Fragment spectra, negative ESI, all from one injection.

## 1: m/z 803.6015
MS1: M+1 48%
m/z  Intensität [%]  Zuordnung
90.064  2
125.096  38  C8H13O-
134.957  4
140.125  4
142.934  3
153.023  4
158.120  4
173.134  4  C13H17-
187.097  10  C9H15O4-
194.063  4
223.899  5
243.122  6  C12H19O5-
277.216  6  C18H29O2-
281.247  30  C18H33O2-
295.227  15  C18H31O3-
381.915  5
481.468  5
525.377  20  C30H53O7-
532.235  5
539.356  16  C30H51O8-
803.601  100  C48H83O9- (precursor)
Annotation: Ion formula C48H83O9-; adduct and structure open. Retention 281 s. CE 35.

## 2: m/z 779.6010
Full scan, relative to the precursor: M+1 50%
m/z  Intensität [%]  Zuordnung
93.028  1
94.002  1
97.959  1
102.063  1
105.999  1
125.096  47  C8H13O-
144.186  2
155.107  2  C9H15O2-
187.096  15  C9H15O4-
211.176  2
243.122  7  C12H19O5-
249.278  3
255.231  33  C16H31O2-
261.112  2  C15H17O4-
261.133  9  C12H21O6-
297.242  26  C18H33O3-
499.362  19  C28H51O7-
541.372  18  C30H53O8-
733.573  6
743.568  6
779.601  100  C46H83O9- (precursor)
Annotation: C46H83O9-; most likely C46H84O9 as [M-H]-. No structure assigned. Retention 303 s. CE 35.

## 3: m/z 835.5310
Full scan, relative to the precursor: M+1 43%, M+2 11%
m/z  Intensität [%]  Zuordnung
100.986  5
114.908  6
150.054  8
177.210  8
223.860  8
241.011  12
255.230  20  C16H31O2-
281.247  28  C18H33O2-
324.220  9
380.365  9
497.039  10
547.431  10
663.660  9
699.556  23
835.531  100  C43H80O13P- (precursor)
Annotation: Lipid: PI 16:0_18:1 (C43H81O13P, [M-H]-). Retention 351 s. CE 35.

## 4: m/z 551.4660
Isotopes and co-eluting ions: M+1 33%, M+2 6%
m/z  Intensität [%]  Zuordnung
81.996  3
97.947  4
109.857  4
253.216  89  C16H29O2-
255.232  18  C16H31O2-
269.074  3
269.211  43  C16H29O3-
279.233  3
281.247  53  C18H33O2-
287.222  6  C16H31O4-
295.226  10  C18H31O3-
297.242  61  C18H33O3-
315.253  9  C18H35O4-
546.424  4
551.466  100  C34H63O5- (precursor)
Annotation: Ion formula C34H63O5-; adduct and structure open. Likely class: Fatty Acyls. Retention 256 s. CE 35.

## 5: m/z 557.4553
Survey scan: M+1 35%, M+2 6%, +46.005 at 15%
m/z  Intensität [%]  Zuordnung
74.876  2
277.216  25  C18H29O2-
279.232  100  C18H31O2-
295.226  19  C18H31O3-
333.217  2
356.856  3
438.284  2
557.456  15  C36H61O4- (precursor)
Annotation: Ion formula C36H61O4-; adduct and structure open. Retention 344 s. CE 35.

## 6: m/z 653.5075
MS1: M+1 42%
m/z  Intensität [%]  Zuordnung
94.034  6
137.865  7
229.020  7
241.216  31  C15H29O2-
306.244  7  C19H32NO2-
319.225  8
349.285  10
381.274  41  C21H37N2O4-
411.284  25  C22H39N2O5-
428.447  7  C27H58NO2-
452.550  7
653.508  100  C37H69N2O7- (precursor)
Annotation: Ion formula C37H69N2O7-; adduct and structure open. Retention 298 s. CE 35.

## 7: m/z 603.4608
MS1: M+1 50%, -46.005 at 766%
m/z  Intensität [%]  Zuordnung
85.982  4
92.860  4
123.853  5
146.098  4
176.806  4
221.115  4
222.092  4
271.205  4
277.216  29  C18H29O2-
279.232  100  C18H31O2-
295.227  18  C18H31O3-
306.702  4
363.212  6
416.177  4
439.038  4
557.456  53  C36H61O4-
Annotation: Ion formula C37H63O6-; adduct and structure open. Likely class: Fatty Acyls. Retention 346 s. CE 35.

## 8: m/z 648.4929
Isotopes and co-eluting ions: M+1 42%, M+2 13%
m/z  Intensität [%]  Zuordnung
112.051  3
469.402  7
481.403  15
560.466  7
602.430  2
602.488  100  C36H64N3O4-
648.493  14  C37H66N3O6- (precursor)
Annotation: Ion formula C37H66N3O6-; adduct and structure open. Likely class: Prenol lipids. Retention 383 s. CE 35.

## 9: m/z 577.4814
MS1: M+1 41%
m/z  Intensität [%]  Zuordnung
171.102  3
181.123  3
277.216  8  C18H29O2-
279.232  7  C18H31O2-
281.247  100  C18H33O2-
295.227  71  C18H31O3-
297.242  7  C18H33O3-
313.237  10  C18H33O4-
577.482  56  C36H65O5- (precursor)
Annotation: Ion formula C36H65O5-; adduct and structure open. Retention 273 s. CE 35.

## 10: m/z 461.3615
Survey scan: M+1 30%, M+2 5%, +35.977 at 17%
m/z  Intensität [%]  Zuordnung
94.994  1
96.938  1
96.942  1
136.052  1
144.893  1
164.047  15
178.062  1
289.299  1
347.041  1
376.729  1
425.341  3  C29H45O2-
433.366  2  C28H49O3-
443.349  1  C29H47O3-
461.362  100  C29H49O4- (precursor)
Annotation: C29H49O4-; most likely C29H50O4 as [M-H]-. No structure assigned. Retention 294 s. CE 35.
Possible structures for C29H50O4 [M-H]- (probability): CC1=C(C)C(=O)C2(CCC(C)(O)CCCC(C)CCCC(C)CCCC(C)C)OC2(C)C1=O: 8%; CC(=O)C12OC(C)(CCCC(C)CCCC(C)CCCC(C)C)CCC1(O)C(=O)C(C)=C2C: 8%; CC1=C(C)C2(OO)OC(C)(CCCC(C)CCCC(C)CCCC(C)C)CCC2=C(C)C1=O: 4%; CC1=C(C)C(=O)C2(C)OC(C)(CCCC(C)CCCC(C)CCCC(C)C)CCC2(O)C1=O: 4%; Alpha-Tocospiro A, CC(=O)C1(O)C(C)=C(C)C(=O)C12CCC(C)(CCCC(C)CCCC(C)CCCC(C)C)O2: 3%; something else: 73%

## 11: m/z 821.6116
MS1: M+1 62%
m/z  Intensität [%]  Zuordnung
90.074  5
125.096  100  C8H13O-
129.126  8
187.096  33  C9H15O4-
242.998  10
243.123  17  C12H19O5-
261.132  11  C12H21O6-
271.200  11
281.247  75  C18H33O2-
295.226  76  C18H31O3-
416.965  11
525.378  45  C30H53O7-
539.357  42  C30H51O8-
775.585  16
Annotation: Ion formula C48H85O10-; adduct and structure open. Retention 302 s. CE 35.

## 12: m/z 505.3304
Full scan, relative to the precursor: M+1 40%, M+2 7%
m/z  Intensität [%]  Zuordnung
459.325  100  C32H43O2-
505.331  3  C33H45O4- (precursor)
Annotation: Ion formula C33H45O4-; adduct and structure open. Retention 279 s. CE 35.

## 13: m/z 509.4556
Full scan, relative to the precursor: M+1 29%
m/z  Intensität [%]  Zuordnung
121.956  1
248.051  1
259.084  1
290.952  1
322.238  1
392.143  1
447.455  36  C31H59O-
491.445  18  C32H59O3-
509.455  100  C32H61O4- (precursor)
Annotation: Tentative composition C32H61O4-. Retention 258 s. CE 35.
Possible structures for C32H62O4 [M-H]- (probability): 15,16-dimethyltriacontanedioic acid, CC(CCCCCCCCCCCCCC(=O)O)C(C)CCCCCCCCCCCCCC(=O)O: 16%; 2-ethyl-2,3-diheptylhexadecanedioic acid, CCCCCCCC(CCCCCCCCCCCCC(=O)O)C(CC)(CCCCCCC)C(=O)O: 7%; dotriacontanedioic acid, O=C(O)CCCCCCCCCCCCCCCCCCCCCCCCCCCCCCC(=O)O: 5%; 2-methyl-2,3-bis(6-methylheptyl)pentadecanedioic acid, CC(C)CCCCCC(CCCCCCCCCCCC(=O)O)C(C)(CCCCCC(C)C)C(=O)O: 4%; something else: 68%

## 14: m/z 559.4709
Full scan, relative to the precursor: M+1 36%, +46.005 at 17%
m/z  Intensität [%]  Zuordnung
112.985  31
277.216  4
279.232  100  C18H31O2-
297.242  7  C18H33O3-
559.471  34  C36H63O4- (precursor)
Annotation: Ion formula C36H63O4-; adduct and structure open. Retention 378 s. CE 35.

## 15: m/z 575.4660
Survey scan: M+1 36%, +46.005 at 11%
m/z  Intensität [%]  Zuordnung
171.102  12  C9H15O3-
231.066  2
275.200  5
281.247  100
293.211  28
311.221  25
575.466  36  C34H64NaO5- (precursor)
Annotation: Ion formula C34H64NaO5-; adduct and structure open. Another ion of the same compound would help confirm this. Retention 304 s. CE 35.

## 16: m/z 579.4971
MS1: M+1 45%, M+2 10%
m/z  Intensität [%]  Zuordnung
279.232  4  C18H31O2-
281.247  100  C18H33O2-
297.242  71  C18H33O3-
315.253  13  C18H35O4-
579.497  70  C36H67O5- (precursor)
Annotation: Ion formula C36H67O5-; adduct and structure open. Retention 321 s. CE 35.

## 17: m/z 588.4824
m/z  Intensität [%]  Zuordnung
86.116  4
94.979  4
112.986  10
121.028  4  C7H5O2-
151.005  4
197.191  8  C13H25O-
227.738  4
243.196  12  C14H27O3-
248.899  7
248.959  7
284.256  5  C17H34NO2-
286.237  13  C16H32NO3-
298.237  5  C17H32NO3-
315.057  4
350.166  4
384.012  5
384.874  5
542.478  100  C32H64NO5-
Annotation: Ion formula C33H66NO7-; adduct and structure open. Likely class: Sphingolipids. Retention 341 s. CE 35.

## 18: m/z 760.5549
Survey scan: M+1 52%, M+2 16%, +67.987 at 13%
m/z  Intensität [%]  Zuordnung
86.979  3
89.024  3
96.945  4
107.040  5
180.043  6
185.900  6
247.292  6
331.982  7
534.491  9  C34H64NO3-
552.499  12  C34H66NO4-
714.550  100  C40H76NO9-
Annotation: Ion formula C41H78NO11-; adduct and structure open. Retention 393 s. CE 35.

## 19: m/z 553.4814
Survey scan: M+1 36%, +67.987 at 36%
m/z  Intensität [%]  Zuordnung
93.057  19  C3H9O3-
141.125  17
158.975  29
255.232  82  C16H31O2-
297.242  84  C18H33O3-
315.252  20  C18H35O4-
360.123  20
553.481  100  C34H65O5- (precursor)
Annotation: Ion formula C34H65O5-; adduct and structure open. Likely class: Fatty Acyls. Retention 301 s. CE 35.

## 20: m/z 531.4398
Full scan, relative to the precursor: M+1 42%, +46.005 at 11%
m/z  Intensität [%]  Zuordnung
84.009  16
120.895  10
210.895  12
253.216  100  C16H29O2-
277.216  18  C18H29O2-
295.225  17  C18H31O3-
463.203  12
531.441  37  C34H59O4- (precursor)
Annotation: [M-H]- of C34H60O4: FAHFA 18:2/16:1, CCCCCC=CCC=CCCCCCCCC(=O)OC(C=CCCCCCC)CCCCCCC(=O)O, or an isomer much like it. Retention 330 s. CE 35.

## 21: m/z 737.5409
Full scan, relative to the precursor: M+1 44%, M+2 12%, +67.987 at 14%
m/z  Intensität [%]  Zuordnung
130.086  7  C6H12NO2-
168.113  6  C8H14N3O-
186.123  6  C8H16N3O2-
199.180  3
282.278  4
312.264  3
351.300  3
425.274  6  C21H37N4O5-
434.373  32  C26H48N3O2-
452.384  30
482.394  21
691.535  100  C39H71N4O6-
Annotation: Ion formula C40H73N4O8-; adduct and structure open. Retention 258 s. CE 35.

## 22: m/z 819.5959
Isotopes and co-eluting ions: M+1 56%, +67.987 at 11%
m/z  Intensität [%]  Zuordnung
92.936  6
97.065  10  C6H9O-
97.955  7
108.900  8
125.096  79  C8H13O-
150.831  11
187.096  47  C9H15O4-
218.198  12
222.159  13
261.133  14  C12H21O6-
281.247  100  C18H33O2-
293.211  66  C18H29O3-
345.009  13
365.930  12
411.257  13
449.148  13
525.378  45  C30H53O7-
537.343  31  C30H49O8-
657.627  14
761.157  14
763.265  14
Annotation: Ion formula C48H83O10-; adduct and structure open. Retention 263 s. CE 35.

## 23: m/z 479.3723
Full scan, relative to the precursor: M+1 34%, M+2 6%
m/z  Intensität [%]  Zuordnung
77.905  3
80.026  4
108.021  43
137.097  7  C9H13O-
165.091  100  C10H13O2-
199.126  3
209.081  4  C11H13O4-
435.384  34  C28H51O3-
479.374  65  C29H51O5- (precursor)
Annotation: C29H51O5-; most likely C29H52O5 as [M-H]-. No structure assigned. Retention 331 s. CE 35.

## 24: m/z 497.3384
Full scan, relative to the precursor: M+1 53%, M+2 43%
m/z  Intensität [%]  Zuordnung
90.980  5
158.133  5
189.218  5
201.042  6
204.148  5
235.142  5
278.915  4
323.982  5
461.362  100  C29H49O4-
Annotation: C29H50ClO4-; most likely C29H50O4 as [M+Cl]-. No structure assigned. Another ion of the same compound would help confirm this. Retention 292 s. CE 35.

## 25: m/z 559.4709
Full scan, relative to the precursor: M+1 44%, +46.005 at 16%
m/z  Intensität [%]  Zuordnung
112.985  34
277.216  24  C18H29O2-
279.232  9  C18H31O2-
281.247  100  C18H33O2-
295.226  12  C18H31O3-
559.472  25  C36H63O4- (precursor)
Annotation: Ion formula C36H63O4-; adduct and structure open. Retention 400 s. CE 35.

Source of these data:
Instrument: Obitrap ID-X Tribrid
Run type: pooled QC
Method: HILIC, negative ESI, metabolomics
Sample metadata: material: Bone
Title: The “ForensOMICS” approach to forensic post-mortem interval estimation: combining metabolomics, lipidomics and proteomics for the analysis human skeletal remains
